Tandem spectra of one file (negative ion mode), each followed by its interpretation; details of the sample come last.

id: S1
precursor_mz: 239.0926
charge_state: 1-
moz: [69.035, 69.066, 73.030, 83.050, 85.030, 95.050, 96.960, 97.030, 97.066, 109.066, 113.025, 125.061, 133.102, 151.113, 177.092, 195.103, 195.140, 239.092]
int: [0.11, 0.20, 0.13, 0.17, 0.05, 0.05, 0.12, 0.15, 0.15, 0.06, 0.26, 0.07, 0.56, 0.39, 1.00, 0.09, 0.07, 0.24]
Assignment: Ion C12H15O5-, likely [M-H]- of C12H16O5; structure open. Collision energy 27.5.
Peak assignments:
- 239.092 = C12H15O5- (precursor)
- 195.103 = C11H15O3- (loss of CO2)
- 177.092 = C11H13O2- (loss of CH2O3)
- 151.113 = C10H15O- (loss of C2O4)
- 133.102 = C10H13-
- 125.061 = C7H9O2-
- 113.025 = C5H5O3-
- 109.066 = C7H9O-
- 97.066 = C6H9O-
- 97.030 = C5H5O2-
- 95.050 = C6H7O-
- 85.030 = C4H5O2-
- 83.050 = C5H7O-
- 73.030 = C3H5O2-
- 69.035 = C4H5O-

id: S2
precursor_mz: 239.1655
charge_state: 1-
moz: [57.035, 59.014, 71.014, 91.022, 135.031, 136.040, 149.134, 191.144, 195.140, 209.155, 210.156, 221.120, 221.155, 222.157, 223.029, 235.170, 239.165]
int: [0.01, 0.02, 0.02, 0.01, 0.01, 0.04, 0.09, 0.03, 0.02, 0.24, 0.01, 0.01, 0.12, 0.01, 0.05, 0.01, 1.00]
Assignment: The ion is C14H23O3-. Collision energy 27.5.
Peak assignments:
- 239.165 = C14H23O3- (precursor)
- 221.155 = C14H21O2- (loss of H2O)
- 209.155 = C13H21O2- (loss of CH2O)
- 195.140 = C12H19O2- (loss of C2H4O)
- 191.144 = C13H19O- (loss of CH4O2)
- 149.134 = C11H17- (loss of C3H6O3)
- 71.014 = C3H3O2-
- 59.014 = C2H3O2-

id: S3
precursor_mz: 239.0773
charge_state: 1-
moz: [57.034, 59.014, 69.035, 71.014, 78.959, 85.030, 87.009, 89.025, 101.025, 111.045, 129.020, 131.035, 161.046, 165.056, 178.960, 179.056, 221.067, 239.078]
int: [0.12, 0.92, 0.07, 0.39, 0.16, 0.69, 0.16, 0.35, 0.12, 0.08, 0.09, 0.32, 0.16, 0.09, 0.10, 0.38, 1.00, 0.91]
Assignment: The ion is C8H15O8-. Collision energy 27.5.
Peak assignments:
- 239.078 = C8H15O8- (precursor)
- 221.067 = C8H13O7- (loss of H2O)
- 179.056 = C6H11O6- (loss of C2H4O2)
- 161.046 = C6H9O5- (loss of C2H6O3)
- 131.035 = C5H7O4-
- 129.020 = C5H5O4-
- 111.045 = C6H7O2-
- 101.025 = C4H5O3-
- 89.025 = C3H5O3-
- 87.009 = C3H3O3-
- 85.030 = C4H5O2-
- 71.014 = C3H3O2-
- 69.035 = C4H5O-
- 59.014 = C2H3O2-
- 57.034 = C3H5O-

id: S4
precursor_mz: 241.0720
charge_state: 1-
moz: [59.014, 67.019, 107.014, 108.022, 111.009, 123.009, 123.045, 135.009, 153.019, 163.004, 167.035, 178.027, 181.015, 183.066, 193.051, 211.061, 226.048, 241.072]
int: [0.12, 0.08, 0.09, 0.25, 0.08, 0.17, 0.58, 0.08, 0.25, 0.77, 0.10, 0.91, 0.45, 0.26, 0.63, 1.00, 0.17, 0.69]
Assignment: Ion C11H13O6-, likely [M-H]- of C11H14O6; structure open. Collision energy 27.5.
Peak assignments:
- 241.072 = C11H13O6- (precursor)
- 226.048 = C10H10O6-•
- 211.061 = C10H11O5- (loss of CH2O)
- 193.051 = C10H9O4- (loss of CH4O2)
- 183.066 = C9H11O4- (loss of C2H2O2)
- 181.015 = C8H5O5- (loss of C3H8O)
- 178.027 = C9H6O4-•
- 167.035 = C8H7O4- (loss of C3H6O2)
- 153.019 = C7H5O4- (loss of C4H8O2)
- 123.045 = C7H7O2-
- 111.009 = C5H3O3-
- 108.022 = C6H4O2-•
- 67.019 = C4H3O-
- 59.014 = C2H3O2-
Structure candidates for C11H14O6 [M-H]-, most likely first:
- 2,3-dihydroxy-1-(4-hydroxy-3,5-dimethoxyphenyl)propan-1-one, COc1cc(C(=O)C(O)CO)cc(OC)c1O 0.41
- something else 0.59

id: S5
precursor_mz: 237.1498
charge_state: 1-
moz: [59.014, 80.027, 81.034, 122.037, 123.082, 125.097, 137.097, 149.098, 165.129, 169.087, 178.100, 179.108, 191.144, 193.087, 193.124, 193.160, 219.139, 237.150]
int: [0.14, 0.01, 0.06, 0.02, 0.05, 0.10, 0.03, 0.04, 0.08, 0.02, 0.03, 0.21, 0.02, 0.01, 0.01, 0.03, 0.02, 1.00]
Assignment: The ion is C14H21O3-. Collision energy 27.5.
Peak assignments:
- 237.150 = C14H21O3- (precursor)
- 219.139 = C14H19O2- (loss of H2O)
- 193.160 = C13H21O- (loss of CO2)
- 193.124 = C12H17O2- (loss of C2H4O)
- 193.087 = C11H13O3- (loss of C3H8)
- 191.144 = C13H19O- (loss of CH2O2)
- 179.108 = C11H15O2- (loss of C3H6O)
- 178.100 = C11H14O2-•
- 169.087 = C9H13O3- (loss of C5H8)
- 165.129 = C11H17O- (loss of C3H4O2)
- 149.098 = C10H13O- (loss of C4H8O2)
- 137.097 = C9H13O-
- 125.097 = C8H13O-
- 123.082 = C8H11O-
- 81.034 = C5H5O-
- 59.014 = C2H3O2-

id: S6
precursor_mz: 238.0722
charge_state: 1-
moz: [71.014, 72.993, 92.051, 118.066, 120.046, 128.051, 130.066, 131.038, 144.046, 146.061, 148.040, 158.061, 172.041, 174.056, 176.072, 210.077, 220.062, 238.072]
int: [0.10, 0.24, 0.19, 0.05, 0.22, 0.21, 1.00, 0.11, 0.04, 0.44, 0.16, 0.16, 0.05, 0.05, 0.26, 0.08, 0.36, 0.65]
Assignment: Ion C11H12NO5-, likely [M-H]- of C11H13NO5; structure open. Collision energy 27.5.
Peak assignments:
- 238.072 = C11H12NO5- (precursor)
- 220.062 = C11H10NO4- (loss of H2O)
- 210.077 = C10H12NO4- (loss of CO)
- 176.072 = C10H10NO2- (loss of CH2O3)
- 174.056 = C10H8NO2- (loss of CH2O2 + H2O)
- 172.041 = C10H6NO2- (loss of CH6O3)
- 158.061 = C10H8NO- (loss of CH4O4)
- 148.040 = C8H6NO2- (loss of C3H6O3)
- 146.061 = C9H8NO- (loss of C2H4O4)
- 144.046 = C9H6NO- (loss of C2H6O4)
- 131.038 = C8H5NO-•
- 130.066 = C9H8N-
- 128.051 = C9H6N-
- 120.046 = C7H6NO-
- 118.066 = C8H8N-
- 92.051 = C6H6N-
- 72.993 = C2HO3-
- 71.014 = C3H3O2-
Structure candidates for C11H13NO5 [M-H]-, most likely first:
- O=CNc1ccccc1C(O)CC(O)C(=O)O (in silico) 0.11
- something else 0.89

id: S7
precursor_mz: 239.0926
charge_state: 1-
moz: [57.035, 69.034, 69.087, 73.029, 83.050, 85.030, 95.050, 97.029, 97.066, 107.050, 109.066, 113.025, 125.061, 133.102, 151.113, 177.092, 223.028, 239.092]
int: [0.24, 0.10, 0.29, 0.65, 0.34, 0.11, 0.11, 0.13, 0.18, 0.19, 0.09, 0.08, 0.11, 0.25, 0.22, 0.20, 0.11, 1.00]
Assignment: Ion C12H15O5-, likely [M-H]- of C12H16O5; structure open. Collision energy 27.5.
Peak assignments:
- 239.092 = C12H15O5- (precursor)
- 177.092 = C11H13O2- (loss of CH2O3)
- 151.113 = C10H15O- (loss of C2O4)
- 133.102 = C10H13-
- 125.061 = C7H9O2-
- 113.025 = C5H5O3-
- 109.066 = C7H9O-
- 107.050 = C7H7O-
- 97.066 = C6H9O-
- 97.029 = C5H5O2-
- 95.050 = C6H7O-
- 85.030 = C4H5O2-
- 83.050 = C5H7O-
- 73.029 = C3H5O2-
- 69.034 = C4H5O-
- 57.035 = C3H5O-

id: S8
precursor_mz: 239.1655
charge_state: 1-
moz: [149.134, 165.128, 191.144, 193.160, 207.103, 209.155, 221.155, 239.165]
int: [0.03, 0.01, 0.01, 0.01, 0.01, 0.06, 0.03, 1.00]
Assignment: The ion is C14H23O3-. Collision energy 27.5.
Peak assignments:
- 239.165 = C14H23O3- (precursor)
- 221.155 = C14H21O2- (loss of H2O)
- 209.155 = C13H21O2- (loss of CH2O)
- 193.160 = C13H21O- (loss of CH2O2)
- 191.144 = C13H19O- (loss of CH4O2)
- 165.128 = C11H17O- (loss of C3H6O2)
- 149.134 = C11H17- (loss of C3H6O3)

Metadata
Species named by the depositors: Schisandra chinensis
Acquired on: Q Exactive
Dataset: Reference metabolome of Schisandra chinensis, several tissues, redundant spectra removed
